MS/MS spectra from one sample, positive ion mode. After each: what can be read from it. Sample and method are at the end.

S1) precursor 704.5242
main peaks (10-100%): m/z 563.5034 [C36H67O4+] 704.5212 [C38H75NO8P+ (precursor)] 95.0854 [C7H11+] 81.0697 [C6H9+] 97.1010 [C7H13+] 109.1009 [C8H13+] 85.1009 [C6H13+] 123.1168 [C9H15+] 135.1169 [C10H15+] 237.2210 [C16H29O+]
other peaks (0-10%): m/z 280.2635 [C18H34NO+] 111.1163 [C8H15+] 71.0853 [C5H11+] 311.2584 [C19H35O3+] 219.2115 [C16H27+]
[M+H]+ of PE 33:1, C38H74NO8P (rule-based lipid annotation). Eluted at 19.5 min.

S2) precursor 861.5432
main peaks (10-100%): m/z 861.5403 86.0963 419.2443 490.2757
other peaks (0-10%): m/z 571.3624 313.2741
No confident match or formula. Eluted at 19.4 min.

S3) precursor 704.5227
main peaks (10-100%): m/z 563.5029 [C36H67O4+] 704.5213 [C38H75NO8P+ (precursor)] 95.0853 [C7H11+] 83.0855 [C6H11+] 109.1011 [C8H13+] 97.1010 [C7H13+] 121.1012 [C9H13+] 135.1167 [C10H15+] 85.1008 [C6H13+]
other peaks (0-10%): m/z 237.2215 [C16H29O+] 280.2645 [C18H34NO+] 71.0852 [C5H11+] 219.2113 [C16H27+] 311.2596 [C19H35O3+] 163.1485
Fragments are those of a phosphatidylethanolamine. Mass fits PE 33:1, C38H74NO8P, as [M+H]+. Eluted at 19.5 min.

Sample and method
Species: Vibrio
Instrument: impact II
Preparation in this study: Cultures on agar or in broth extracted with 2:2:1 MeOH:EtOAc:H2O, wet or lyophilized; LC-MS/MS on a Bruker impact II QTOF.
Study design: Bacteria isolated from Scleractinia corals were cultured on agar or in broth and extracted, either wet or lyophilized. Extracts were tested for activity against pathogenic Vibrio, relevant to Stony Coral Tissue Loss Disease. Media, solvent and LC-MS blanks are included.
This injection: medium: agar; strain: Ofav2-20; extract: Wet
Study: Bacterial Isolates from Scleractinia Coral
